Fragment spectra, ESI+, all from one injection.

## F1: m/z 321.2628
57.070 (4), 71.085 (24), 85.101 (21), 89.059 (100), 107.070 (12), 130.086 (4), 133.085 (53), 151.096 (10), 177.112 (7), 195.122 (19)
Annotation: Ion C17H37O5+, likely [M+H]+ of C17H36O5; structure open. Likely class: Organooxygen compounds. Confidence 0.98. RT 9.0 min.
Peak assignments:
57.070 = C4H9+
71.085 = C5H11+
85.101 = C6H13+
107.070 = C4H11O3+
151.096 = C6H15O4+
195.122 = C8H19O5+
Possible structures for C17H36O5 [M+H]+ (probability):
2-[2-[2-(2-nonoxyethoxy)ethoxy]ethoxy]ethanol, CCCCCCCCCOCCOCCOCCOCCO (0.49)
2-[2-[2-[2-(7-methyloctoxy)ethoxy]ethoxy]ethoxy]ethanol, CC(C)CCCCCCOCCOCCOCCOCCO (0.04)
2-[2-[2-[2-(2-methyloctoxy)ethoxy]ethoxy]ethoxy]ethanol, CCCCCCC(C)COCCOCCOCCOCCO (0.04)
2-[2-[2-[2-(3-methyloctoxy)ethoxy]ethoxy]ethoxy]ethanol, CCCCCC(C)CCOCCOCCOCCOCCO (0.04)
2-[2-[2-[2-(6-methyloctoxy)ethoxy]ethoxy]ethoxy]ethanol, CCC(C)CCCCCOCCOCCOCCOCCO (0.03)
not listed (0.36)

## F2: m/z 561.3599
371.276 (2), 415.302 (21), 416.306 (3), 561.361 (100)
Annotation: Ion C27H54NaO10+, likely [M+Na]+ of C27H54O10; structure open. Likely class: Organooxygen compounds. Another ion of the same compound would help confirm this. Confidence 0.93. RT 9.3 min.
Peak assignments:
415.302 = C21H44NaO6+
561.361 = C27H54NaO10+ precursor

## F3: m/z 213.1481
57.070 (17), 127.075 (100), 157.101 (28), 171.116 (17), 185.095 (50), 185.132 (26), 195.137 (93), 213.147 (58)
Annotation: Ion C12H21O3+, likely [M+H]+ of C12H20O3; structure open. Confidence 0.92. RT 7.7 min.
Peak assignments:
57.070 = C4H9+
127.075 = C7H11O2+ (C5H10O lost)
195.137 = C12H19O2+ (H2O lost)
213.147 = C12H21O3+ precursor

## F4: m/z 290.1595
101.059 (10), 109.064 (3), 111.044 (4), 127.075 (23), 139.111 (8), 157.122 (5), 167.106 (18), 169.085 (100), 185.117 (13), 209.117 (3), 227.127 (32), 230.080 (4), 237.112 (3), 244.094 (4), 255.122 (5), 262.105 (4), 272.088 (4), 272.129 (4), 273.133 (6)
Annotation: The ion is C13H24NO6+. Confidence 0.99. RT 3.5 min.
Peak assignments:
101.059 = C5H9O2+
111.044 = C6H7O2+
127.075 = C7H11O2+
139.111 = C9H15O+
157.122 = C9H17O2+
167.106 = C10H15O2+
169.085 = C9H13O3+
185.117 = C10H17O3+
227.127 = C12H19O4+ (CH5NO2 lost)
255.122 = C13H19O5+ (H2O + NH3 lost)
273.133 = C13H21O6+ (NH3 lost)

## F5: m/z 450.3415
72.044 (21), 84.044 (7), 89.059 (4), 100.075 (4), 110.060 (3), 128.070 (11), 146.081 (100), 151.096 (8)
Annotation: The ion is C23H48NO7+. Likely class: Organooxygen compounds. Confidence 0.93. RT 8.1 min.
Peak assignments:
72.044 = C3H6NO+
84.044 = C4H6NO+
100.075 = C5H10NO+
128.070 = C6H10NO2+
146.081 = C6H12NO3+
151.096 = C6H15O4+

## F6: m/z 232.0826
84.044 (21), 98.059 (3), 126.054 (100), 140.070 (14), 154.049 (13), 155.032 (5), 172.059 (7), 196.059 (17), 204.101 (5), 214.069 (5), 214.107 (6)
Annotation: The ion is C9H14NO6+. Confidence 1.00. RT 1.5 min.
Peak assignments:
84.044 = C4H6NO+
126.054 = C6H8NO2+
140.070 = C7H10NO2+ (C2H4O4 lost)
154.049 = C7H8NO3+ (C2H6O3 lost)
155.032 = C7H7O4+ (C2H7NO2 lost)
172.059 = C7H10NO4+ (C2H4O2 lost)
196.059 = C9H10NO4+ (2 H2O lost)
214.069 = C9H12NO5+ (H2O lost)

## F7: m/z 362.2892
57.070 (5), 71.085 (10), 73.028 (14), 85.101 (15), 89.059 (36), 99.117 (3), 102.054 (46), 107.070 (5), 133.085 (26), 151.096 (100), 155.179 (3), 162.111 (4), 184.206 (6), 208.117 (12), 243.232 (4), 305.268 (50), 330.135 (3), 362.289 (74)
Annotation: Ion C19H40NO5+, likely [M+H]+ of C19H39NO5; structure open. Confidence 0.92. RT 8.3 min.
Peak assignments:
57.070 = C4H9+
71.085 = C5H11+
73.028 = C3H5O2+
85.101 = C6H13+
102.054 = C4H8NO2+
107.070 = C4H11O3+
151.096 = C6H15O4+
162.111 = C7H16NO3+
184.206 = C12H26N+
208.117 = C8H18NO5+
243.232 = C15H31O2+
305.268 = C17H37O4+ (C2H3NO lost)
362.289 = C19H40NO5+ precursor
Possible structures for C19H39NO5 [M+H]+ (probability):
CCCCCCCCCCCOCCOCCOCCOC(=O)CN (in silico) (0.19)
not listed (0.81)

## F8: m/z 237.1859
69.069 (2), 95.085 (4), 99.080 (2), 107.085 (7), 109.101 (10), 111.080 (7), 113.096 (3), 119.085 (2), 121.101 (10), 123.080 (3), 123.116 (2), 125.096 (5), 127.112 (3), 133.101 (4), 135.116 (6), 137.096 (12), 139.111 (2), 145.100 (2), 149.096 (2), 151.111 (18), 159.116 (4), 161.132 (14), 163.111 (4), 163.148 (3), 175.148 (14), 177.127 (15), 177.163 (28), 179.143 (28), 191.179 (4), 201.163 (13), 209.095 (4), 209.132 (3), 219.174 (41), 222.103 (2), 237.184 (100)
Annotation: The ion is C15H25O2+. Likely class: Prenol lipids. Confidence 1.00. RT 8.2 min.
Peak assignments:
95.085 = C7H11+
99.080 = C6H11O+
107.085 = C8H11+
109.101 = C8H13+
111.080 = C7H11O+
113.096 = C7H13O+
119.085 = C9H11+
121.101 = C9H13+
123.080 = C8H11O+
123.116 = C9H15+
125.096 = C8H13O+
127.112 = C8H15O+
133.101 = C10H13+
135.116 = C10H15+
137.096 = C9H13O+
139.111 = C9H15O+ (C6H10O lost)
149.096 = C10H13O+ (C5H12O lost)
151.111 = C10H15O+ (C5H10O lost)
159.116 = C12H15+ (C3H10O2 lost)
161.132 = C12H17+ (C3H8O2 lost)
163.111 = C11H15O+ (C4H10O lost)
163.148 = C12H19+ (C3H6O2 lost)
175.148 = C13H19+ (C2H6O2 lost)
177.127 = C12H17O+ (C3H8O lost)
177.163 = C13H21+ (C2H4O2 lost)
179.143 = C12H19O+ (C3H6O lost)
191.179 = C14H23+ (CH2O2 lost)
201.163 = C15H21+ (2 H2O lost)
219.174 = C15H23O+ (H2O lost)
237.184 = C15H25O2+ precursor

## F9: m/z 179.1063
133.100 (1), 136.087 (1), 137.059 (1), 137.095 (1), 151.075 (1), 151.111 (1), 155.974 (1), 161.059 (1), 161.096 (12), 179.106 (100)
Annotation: Ion C11H15O2+, likely [M+H]+ of C11H14O2; structure open. Confidence 0.87. RT 0.9 min.
Peak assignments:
133.100 = C10H13+ (CH2O2 lost)
137.059 = C8H9O2+ (C3H6 lost)
137.095 = C9H13O+ (C2H2O lost)
151.075 = C9H11O2+ (C2H4 lost)
151.111 = C10H15O+ (CO lost)
161.096 = C11H13O+ (H2O lost)
179.106 = C11H15O2+ precursor

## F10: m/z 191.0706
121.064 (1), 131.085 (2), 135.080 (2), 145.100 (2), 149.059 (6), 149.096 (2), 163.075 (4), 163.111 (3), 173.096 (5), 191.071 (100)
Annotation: The ion is C11H11O3+. Confidence 1.00. RT 6.6 min.
Peak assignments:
121.064 = C8H9O+ (C3H2O2 lost)
135.080 = C9H11O+ (C2O2 lost)
149.059 = C9H9O2+ (C2H2O lost)
163.075 = C10H11O2+ (CO lost)
191.071 = C11H11O3+ precursor

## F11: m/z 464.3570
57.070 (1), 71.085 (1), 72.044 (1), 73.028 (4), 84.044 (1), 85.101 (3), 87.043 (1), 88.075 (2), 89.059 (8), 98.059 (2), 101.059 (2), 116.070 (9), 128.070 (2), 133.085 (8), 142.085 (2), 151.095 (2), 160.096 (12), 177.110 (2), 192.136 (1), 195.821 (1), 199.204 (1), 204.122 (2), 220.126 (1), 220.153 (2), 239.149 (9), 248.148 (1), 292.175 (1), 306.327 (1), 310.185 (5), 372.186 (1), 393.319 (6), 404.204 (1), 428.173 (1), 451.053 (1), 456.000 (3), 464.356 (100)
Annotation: Ion C24H50NO7+, likely [M+H]+ of C24H49NO7; structure open. Confidence 0.92. RT 8.5 min.
Peak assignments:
57.070 = C4H9+
71.085 = C5H11+
72.044 = C3H6NO+
73.028 = C3H5O2+
84.044 = C4H6NO+
85.101 = C6H13+
87.043 = C4H7O2+
88.075 = C4H10NO+
98.059 = C5H8NO+
101.059 = C5H9O2+
116.070 = C5H10NO2+
128.070 = C6H10NO2+
142.085 = C7H12NO2+
151.095 = C6H15O4+
160.096 = C7H14NO3+
199.204 = C13H27O+
204.122 = C9H18NO4+
220.153 = C10H22NO4+
239.149 = C10H23O6+
248.148 = C11H22NO5+
292.175 = C13H26NO6+
310.185 = C13H28NO7+
393.319 = C21H45O6+ (C3H5NO lost)
464.356 = C24H50NO7+ precursor
Possible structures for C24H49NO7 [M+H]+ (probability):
CCCCCCCCCCCOCCOCCOCCOCCOCCOCCC(N)=O (in silico) (0.19)
not listed (0.81)

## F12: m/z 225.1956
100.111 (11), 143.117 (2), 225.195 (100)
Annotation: [M+H]+ of C13H24N2O: Dicyclohexylurea, O=C(NC1CCCCC1)NC1CCCCC1. Likely class: Organic carbonic acids and derivatives. Confidence 0.94. RT 7.6 min.
Peak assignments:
100.111 = C6H14N+ (*NC1CCCCC1)
143.117 = C7H15N2O+ (*NC(=O)NC1CCCCC1)
225.195 = C13H25N2O+ precursor
Possible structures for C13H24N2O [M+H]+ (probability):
Dicyclohexylurea, O=C(NC1CCCCC1)NC1CCCCC1 (0.94)
not listed (0.06)

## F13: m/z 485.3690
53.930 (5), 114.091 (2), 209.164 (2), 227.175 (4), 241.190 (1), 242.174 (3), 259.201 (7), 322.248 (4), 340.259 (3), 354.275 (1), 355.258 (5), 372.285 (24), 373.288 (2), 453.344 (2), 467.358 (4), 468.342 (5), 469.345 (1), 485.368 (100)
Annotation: Ion C25H49N4O5+, likely [M+H]+ of C25H48N4O5; structure open. Confidence 0.99. RT 4.1 min.
Peak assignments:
114.091 = C6H12NO+
209.164 = C12H21N2O+
227.175 = C12H23N2O2+
241.190 = C13H25N2O2+
242.174 = C13H24NO3+
259.201 = C13H27N2O3+
322.248 = C18H32N3O2+
340.259 = C18H34N3O3+
355.258 = C19H35N2O4+
372.285 = C19H38N3O4+
467.358 = C25H47N4O4+ (H2O lost)
468.342 = C25H46N3O5+ (NH3 lost)
485.368 = C25H49N4O5+ precursor
Possible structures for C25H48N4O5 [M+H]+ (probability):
COC(=O)CCCCCNC(=O)CCCCCNC(=O)CCCCCNC(=O)CCCCCN (in silico) (0.21)
not listed (0.79)

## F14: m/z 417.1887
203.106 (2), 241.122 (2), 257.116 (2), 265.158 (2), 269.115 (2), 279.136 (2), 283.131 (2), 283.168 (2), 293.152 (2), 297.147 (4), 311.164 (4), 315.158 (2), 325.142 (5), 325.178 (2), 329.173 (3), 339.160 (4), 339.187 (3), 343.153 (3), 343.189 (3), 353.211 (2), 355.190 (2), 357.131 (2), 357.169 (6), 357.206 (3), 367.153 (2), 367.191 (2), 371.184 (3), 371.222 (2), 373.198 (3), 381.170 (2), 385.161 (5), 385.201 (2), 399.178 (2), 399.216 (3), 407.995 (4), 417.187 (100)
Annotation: The ion is C23H29O7+. May be an in-source fragment. Confidence 0.91. RT 8.2 min.
Peak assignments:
203.106 = C13H15O2+
241.122 = C16H17O2+
257.116 = C16H17O3+
265.158 = C19H21O+
269.115 = C17H17O3+
279.136 = C19H19O2+
283.131 = C18H19O3+
283.168 = C19H23O2+
293.152 = C20H21O2+
297.147 = C19H21O3+
311.164 = C20H23O3+
315.158 = C19H23O4+
325.142 = C20H21O4+ (C3H8O3 lost)
325.178 = C21H25O3+ (C2H4O4 lost)
329.173 = C20H25O4+ (C3H4O3 lost)
343.153 = C20H23O5+ (C3H6O2 lost)
343.189 = C21H27O4+ (C2H2O3 lost)
355.190 = C22H27O4+ (CH2O3 lost)
357.131 = C20H21O6+ (C3H8O lost)
357.169 = C21H25O5+ (C2H4O2 lost)
367.153 = C22H23O5+ (CH6O2 lost)
371.184 = C22H27O5+ (CH2O2 lost)
373.198 = C22H29O5+ (CO2 lost)
385.161 = C22H25O6+ (CH4O lost)
399.178 = C23H27O6+ (H2O lost)
417.187 = C23H29O7+ precursor

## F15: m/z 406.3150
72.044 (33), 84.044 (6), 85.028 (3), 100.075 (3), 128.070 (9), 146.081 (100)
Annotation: Ion formula probably C21H44NO6+. Confidence 0.80. RT 8.0 min.
Peak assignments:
72.044 = C3H6NO+
84.044 = C4H6NO+
128.070 = C6H10NO2+
146.081 = C6H12NO3+

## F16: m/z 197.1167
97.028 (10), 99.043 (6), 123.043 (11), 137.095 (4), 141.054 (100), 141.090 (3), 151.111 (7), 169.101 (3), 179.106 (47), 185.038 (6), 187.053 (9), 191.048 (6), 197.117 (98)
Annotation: The ion is C11H17O3+. Confidence 1.00. RT 9.0 min.
Peak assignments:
97.028 = C5H5O2+
99.043 = C5H7O2+ (C6H10O lost)
123.043 = C7H7O2+ (C4H10O lost)
137.095 = C9H13O+ (C2H4O2 lost)
141.054 = C7H9O3+ (C4H8 lost)
151.111 = C10H15O+ (CH2O2 lost)
179.106 = C11H15O2+ (H2O lost)
197.117 = C11H17O3+ precursor

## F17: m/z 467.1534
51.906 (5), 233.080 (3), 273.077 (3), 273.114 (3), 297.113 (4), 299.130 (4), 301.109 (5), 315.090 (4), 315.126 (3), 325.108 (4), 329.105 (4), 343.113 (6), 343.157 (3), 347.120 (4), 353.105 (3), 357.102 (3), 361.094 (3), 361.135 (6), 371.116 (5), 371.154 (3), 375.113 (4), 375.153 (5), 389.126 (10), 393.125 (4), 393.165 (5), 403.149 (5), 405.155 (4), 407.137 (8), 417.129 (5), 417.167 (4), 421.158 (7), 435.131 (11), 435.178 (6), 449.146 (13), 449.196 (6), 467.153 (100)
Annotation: Unassigned. RT 4.3 min.

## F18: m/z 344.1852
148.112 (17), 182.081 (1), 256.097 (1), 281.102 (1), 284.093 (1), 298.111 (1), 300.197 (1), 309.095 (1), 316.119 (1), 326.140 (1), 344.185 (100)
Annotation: The ion is C20H26NO4+. Confidence 0.93. RT 3.7 min.
Peak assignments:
148.112 = C10H14N+
344.185 = C20H26NO4+ precursor

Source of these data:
Source given for the study: environmental samples
Acquired on: Q Exactive
Material: deep seawater dissolved organic matter
Setting: GOSHIP cruise, Pacific, deep water (>500 m)
Study: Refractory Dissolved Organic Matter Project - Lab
Tags: dissolved organic matter
